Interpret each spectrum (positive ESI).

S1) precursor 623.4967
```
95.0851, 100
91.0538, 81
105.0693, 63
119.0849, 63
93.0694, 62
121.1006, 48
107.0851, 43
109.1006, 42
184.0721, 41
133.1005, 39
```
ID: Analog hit: DG 36:6 | [M+H-H2O]+ | delta +28.0313 | +C2H4. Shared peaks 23, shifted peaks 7. Ion formula C41H67O4+. Most simply C2H4 more (chain two carbons longer, or two methyls), position undetermined. The link is tentative. It comes off at 2242 s.
Peaks: 133.1005 C10H13+; 121.1006 C9H13+; 119.0849 C9H11+; 109.1006 C8H13+; 107.0851 C8H11+; 105.0693 C8H9+; 95.0851 C7H11+; 93.0694 C7H9+; 91.0538 C7H7+

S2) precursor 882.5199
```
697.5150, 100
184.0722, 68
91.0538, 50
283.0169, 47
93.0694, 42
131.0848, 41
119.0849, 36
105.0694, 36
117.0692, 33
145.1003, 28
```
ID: phosphatidylserine; PS 44:11; C50H76NO10P; [M+H]+. It comes off at 2260 s.
Peaks: 145.1003 C11H13+; 131.0848 C10H11+; 119.0849 C9H11+; 117.0692 C9H9+; 105.0694 C8H9+; 93.0694 C7H9+; 91.0538 C7H7+

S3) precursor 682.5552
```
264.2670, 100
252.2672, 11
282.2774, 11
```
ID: Ion C40H76NO7+, likely [M+H-H2O]+ of C40H77NO8; structure open. Likely class: Sphingolipids. (p = 0.99). It comes off at 2286 s.
Peaks: 282.2774 C18H36NO+; 264.2670 C18H34N+; 252.2672 C17H34N+

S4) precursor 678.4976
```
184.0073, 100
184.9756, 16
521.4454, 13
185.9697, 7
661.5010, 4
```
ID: Unassigned. It comes off at 2321 s.

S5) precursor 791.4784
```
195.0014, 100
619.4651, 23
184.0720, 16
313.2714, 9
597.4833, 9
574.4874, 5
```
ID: Ion C42H73NaO10P+, likely [M+Na]+ of C42H73O10P; structure open. Likely class: Glycerophospholipids. (p = 0.98). It comes off at 2337 s.
Peaks: 313.2714 C19H37O3+; 195.0014 C3H9NaO6P+; 184.0720 C9H12O4+•

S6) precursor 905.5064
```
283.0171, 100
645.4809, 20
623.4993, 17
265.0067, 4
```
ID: Lipid PI 38:6 (C47H79O13P, [M+Na]+); chains and positions are not fixed. (p = 0.98). It comes off at 2416 s.
Peaks: 283.0171 C6H13NaO9P+; 265.0067 C6H11NaO8P+

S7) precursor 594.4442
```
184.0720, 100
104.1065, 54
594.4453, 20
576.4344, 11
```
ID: lysophosphatidylcholine; LPC 23:0; C31H64NO7P; [M+H]+. Branching and the place of the chain on the backbone are not determined. It comes off at 2442 s.
Peaks: 594.4453 C31H65NO7P+ precursor; 576.4344 C31H63NO6P+ (loss of H2O); 184.0720 C5H15NO4P+; 104.1065 C5H14NO+

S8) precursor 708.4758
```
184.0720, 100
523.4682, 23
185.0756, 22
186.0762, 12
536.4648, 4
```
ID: Lipid PS 30:0 (C36H70NO10P, [M+H]+); chains and positions are not fixed. (p = 0.92). It comes off at 2454 s.
Peaks: 536.4648 C33H62NO4+; 523.4682 C33H63O4+; 184.0720 C5H15NO4P+

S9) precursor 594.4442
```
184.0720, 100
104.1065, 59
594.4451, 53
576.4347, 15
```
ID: lysophosphatidylcholine; LPC 23:0; C31H64NO7P; [M+H]+. The spectrum gives chain length, not branching or attachment site. It comes off at 2505 s.
Peaks: 594.4451 C31H65NO7P+ precursor; 576.4347 C31H63NO6P+ (loss of H2O); 184.0720 C5H15NO4P+; 104.1065 C5H14NO+

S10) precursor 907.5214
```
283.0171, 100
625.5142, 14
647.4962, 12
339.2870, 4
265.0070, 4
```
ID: Ion C47H81NaO13P+, likely [M+Na]+ of C47H81O13P; structure open. Likely class: Glycerophospholipids. (p = 0.98). It comes off at 2563 s.
Peaks: 339.2870 C21H39O3+; 283.0171 C6H13NaO9P+; 265.0070 C6H11NaO8P+

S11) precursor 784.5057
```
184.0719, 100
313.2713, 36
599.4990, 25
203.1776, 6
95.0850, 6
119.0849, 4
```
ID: Ion C42H75NO10P+, likely [M+H]+ of C42H74NO10P; structure open. Likely class: Glycerophospholipids. (p = 0.99). It comes off at 2607 s.
Peaks: 599.4990 C39H67O4+; 313.2713 C19H37O3+; 203.1776 C15H23+; 184.0719 C5H15NO4P+; 119.0849 C9H11+; 95.0850 C7H11+

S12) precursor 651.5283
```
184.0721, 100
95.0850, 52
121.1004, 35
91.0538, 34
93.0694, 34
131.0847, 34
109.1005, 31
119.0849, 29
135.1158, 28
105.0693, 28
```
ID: The ion is best explained as C43H71O4+. It comes off at 2609 s.
Peaks: 184.0721 C9H12O4+•; 135.1158 C10H15+; 131.0847 C10H11+; 121.1004 C9H13+; 119.0849 C9H11+; 109.1005 C8H13+; 105.0693 C8H9+; 95.0850 C7H11+; 93.0694 C7H9+; 91.0538 C7H7+

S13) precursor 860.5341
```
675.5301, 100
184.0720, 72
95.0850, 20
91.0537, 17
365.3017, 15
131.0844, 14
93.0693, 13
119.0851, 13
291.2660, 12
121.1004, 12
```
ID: PS 42:8, C48H78NO10P, [M+H]+; phosphatidylserine by its class-specific fragments. It comes off at 2662 s.
Peaks: 365.3017 C23H41O3+; 291.2660 C20H35O+; 131.0844 C10H11+; 121.1004 C9H13+; 119.0851 C9H11+; 95.0850 C7H11+; 93.0693 C7H9+; 91.0537 C7H7+

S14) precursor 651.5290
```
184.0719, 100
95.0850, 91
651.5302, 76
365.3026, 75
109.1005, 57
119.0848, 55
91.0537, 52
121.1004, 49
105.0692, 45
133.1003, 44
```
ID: Level 4: C43H71O4+. It comes off at 2668 s.
Peaks: 651.5302 C43H71O4+ precursor; 365.3026 C23H41O3+; 184.0719 C9H12O4+•; 133.1003 C10H13+; 121.1004 C9H13+; 119.0848 C9H11+; 109.1005 C8H13+; 105.0692 C8H9+; 95.0850 C7H11+; 91.0537 C7H7+

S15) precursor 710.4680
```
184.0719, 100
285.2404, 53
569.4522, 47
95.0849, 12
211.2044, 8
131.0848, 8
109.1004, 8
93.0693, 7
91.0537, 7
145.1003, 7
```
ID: The ion is C39H69NO8P+. Likely class: Glycerophospholipids. (p = 0.99). It comes off at 2669 s.
Peaks: 569.4522 C37H61O4+; 285.2404 C17H33O3+; 211.2044 C14H27O+; 184.0719 C5H15NO4P+; 145.1003 C11H13+; 131.0848 C10H11+; 109.1004 C8H13+; 95.0849 C7H11+; 93.0693 C7H9+; 91.0537 C7H7+

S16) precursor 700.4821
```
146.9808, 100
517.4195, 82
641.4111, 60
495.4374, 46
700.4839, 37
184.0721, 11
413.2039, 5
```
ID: Ion C36H72NNaO8P+, likely [M+Na]+ of C36H72NO8P; structure open. Likely class: Glycerophospholipids. (p = 0.98). It comes off at 2676 s.
Peaks: 700.4839 C36H72NNaO8P+ precursor; 641.4111 C33H63NaO8P+ (loss of C3H9N); 413.2039 C19H35NaO6P+; 146.9808 C2H5NaO4P+

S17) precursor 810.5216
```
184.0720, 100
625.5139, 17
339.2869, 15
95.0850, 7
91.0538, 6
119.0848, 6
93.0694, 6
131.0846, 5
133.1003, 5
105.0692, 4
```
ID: Ion C44H77NO10P+, likely [M+H]+ of C44H76NO10P; structure open. Likely class: Glycerophospholipids. (p = 0.98). It comes off at 2715 s.
Peaks: 339.2869 C21H39O3+; 184.0720 C5H15NO4P+; 133.1003 C10H13+; 131.0846 C10H11+; 119.0848 C9H11+; 105.0692 C8H9+; 95.0850 C7H11+; 93.0694 C7H9+; 91.0538 C7H7+

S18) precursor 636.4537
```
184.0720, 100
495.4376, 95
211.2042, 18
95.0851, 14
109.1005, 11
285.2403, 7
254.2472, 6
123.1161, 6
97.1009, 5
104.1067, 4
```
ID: The ion is C33H67NO8P+. Likely class: Glycerophospholipids. (p = 1.00). It comes off at 2762 s.
Peaks: 495.4376 C31H59O4+; 285.2403 C17H33O3+; 254.2472 C16H32NO+; 211.2042 C14H27O+; 184.0720 C5H15NO4P+; 123.1161 C9H15+; 109.1005 C8H13+; 104.1067 C5H14NO+; 97.1009 C7H13+; 95.0851 C7H11+

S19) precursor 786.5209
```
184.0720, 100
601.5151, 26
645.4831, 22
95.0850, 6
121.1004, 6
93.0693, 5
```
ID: Ion C42H77NO10P+, likely [M+H]+ of C42H76NO10P; structure open. Likely class: Glycerophospholipids. (p = 1.00). It comes off at 2766 s.
Peaks: 645.4831 C36H70O7P+; 601.5151 C39H69O4+; 184.0720 C5H15NO4P+; 121.1004 C9H13+; 95.0850 C7H11+; 93.0693 C7H9+

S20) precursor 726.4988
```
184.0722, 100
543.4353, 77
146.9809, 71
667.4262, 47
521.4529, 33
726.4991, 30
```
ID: The ion is C38H74NNaO8P+. Likely class: Glycerophospholipids. (p = 0.98). It comes off at 2770 s.
Peaks: 726.4991 C38H74NNaO8P+ precursor; 667.4262 C35H65NaO8P+ (loss of C3H9N); 146.9809 C2H5NaO4P+

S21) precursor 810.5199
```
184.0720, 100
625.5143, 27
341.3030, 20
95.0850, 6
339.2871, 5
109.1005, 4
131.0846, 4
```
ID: Ion C44H77NO10P+, likely [M+H]+ of C44H76NO10P; structure open. Likely class: Glycerophospholipids. (p = 0.96). It comes off at 2776 s.
Peaks: 341.3030 C21H41O3+; 339.2871 C21H39O3+; 184.0720 C5H15NO4P+; 131.0846 C10H11+; 109.1005 C8H13+; 95.0850 C7H11+

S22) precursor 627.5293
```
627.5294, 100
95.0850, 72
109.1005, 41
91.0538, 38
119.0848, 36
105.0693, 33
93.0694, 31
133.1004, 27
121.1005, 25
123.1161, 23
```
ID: Ion C41H71O4+, likely [M+H-H2O]+ of C41H72O5; structure open. Likely class: Glycerolipids. (p = 0.96). It comes off at 2794 s.
Peaks: 627.5294 C41H71O4+ precursor; 133.1004 C10H13+; 123.1161 C9H15+; 121.1005 C9H13+; 119.0848 C9H11+; 109.1005 C8H13+; 105.0693 C8H9+; 95.0850 C7H11+; 93.0694 C7H9+; 91.0538 C7H7+

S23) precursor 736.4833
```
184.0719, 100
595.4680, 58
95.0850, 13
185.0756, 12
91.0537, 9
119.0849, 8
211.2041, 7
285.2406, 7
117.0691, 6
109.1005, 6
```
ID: The ion is C41H71NO8P+. (p = 1.00). It comes off at 2860 s.
Peaks: 595.4680 C39H63O4+; 285.2406 C17H33O3+; 211.2041 C14H27O+; 184.0719 C5H15NO4P+; 119.0849 C9H11+; 117.0691 C9H9+; 109.1005 C8H13+; 95.0850 C7H11+; 91.0537 C7H7+

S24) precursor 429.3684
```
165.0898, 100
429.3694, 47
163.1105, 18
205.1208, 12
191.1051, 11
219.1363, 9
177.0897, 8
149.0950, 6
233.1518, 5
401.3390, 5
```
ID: The ion is C29H49O2+. Likely class: Prenol lipids. (p = 0.99). It comes off at 2881 s.
Peaks: 429.3694 C29H49O2+ precursor; 401.3390 C27H45O2+ (loss of C2H4); 233.1518 C15H21O2+; 219.1363 C14H19O2+; 205.1208 C13H17O2+; 191.1051 C12H15O2+; 177.0897 C11H13O2+; 165.0898 C10H13O2+; 163.1105 C11H15O+; 149.0950 C10H13O+

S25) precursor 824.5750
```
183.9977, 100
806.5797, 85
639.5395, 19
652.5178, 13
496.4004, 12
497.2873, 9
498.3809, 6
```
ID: No confident match or formula. It comes off at 2909 s.

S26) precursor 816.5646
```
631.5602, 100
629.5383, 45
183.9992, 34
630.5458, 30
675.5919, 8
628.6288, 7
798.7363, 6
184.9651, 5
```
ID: Lipid: PS 38:2 (C44H82NO10P, [M+H]+). Sum composition; the individual chains are not resolved. It comes off at 2949 s.
Peaks: 675.5919 C43H79O5+; 631.5602 C41H75O4+; 183.9992 C3H7NO6P+

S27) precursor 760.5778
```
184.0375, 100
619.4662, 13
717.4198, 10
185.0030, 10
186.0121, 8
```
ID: The ion is C42H83NO8P+. (p = 1.00). It comes off at 2965 s.
Peaks: 619.4662 C34H68O7P+; 184.0375 C11H6NO2+

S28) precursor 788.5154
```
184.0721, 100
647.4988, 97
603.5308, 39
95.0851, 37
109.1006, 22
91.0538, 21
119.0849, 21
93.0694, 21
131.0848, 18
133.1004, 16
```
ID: The ion is C45H75NO8P+. Likely class: Glycerophospholipids. (p = 1.00). It comes off at 2985 s.
Peaks: 647.4988 C43H67O4+; 603.5308 C39H71O4+; 184.0721 C5H15NO4P+; 133.1004 C10H13+; 131.0848 C10H11+; 119.0849 C9H11+; 109.1006 C8H13+; 95.0851 C7H11+; 93.0694 C7H9+; 91.0538 C7H7+

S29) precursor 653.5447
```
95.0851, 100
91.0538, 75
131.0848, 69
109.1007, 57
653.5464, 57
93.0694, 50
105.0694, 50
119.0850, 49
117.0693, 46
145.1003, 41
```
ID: The ion is C43H73O4+. Likely class: Glycerolipids. (p = 0.98). It comes off at 2986 s.
Peaks: 653.5464 C43H73O4+ precursor; 145.1003 C11H13+; 131.0848 C10H11+; 119.0850 C9H11+; 117.0693 C9H9+; 109.1007 C8H13+; 105.0694 C8H9+; 95.0851 C7H11+; 93.0694 C7H9+; 91.0538 C7H7+

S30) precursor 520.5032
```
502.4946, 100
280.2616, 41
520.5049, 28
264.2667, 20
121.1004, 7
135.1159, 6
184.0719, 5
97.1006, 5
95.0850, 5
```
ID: The ion is C34H66NO2+. Likely class: Sphingolipids. (p = 1.00). It comes off at 2998 s.
Peaks: 520.5049 C34H66NO2+ precursor; 502.4946 C34H64NO+ (loss of H2O); 280.2616 C18H34NO+; 264.2667 C18H34N+; 135.1159 C10H15+; 121.1004 C9H13+; 97.1006 C7H13+; 95.0850 C7H11+

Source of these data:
Species: Mus musculus
Strain: C57BL/6J
Method: LC-MS/MS lipidomics, HSS T3 column, Velos Orbitrap, positive mode
Material: lung
Data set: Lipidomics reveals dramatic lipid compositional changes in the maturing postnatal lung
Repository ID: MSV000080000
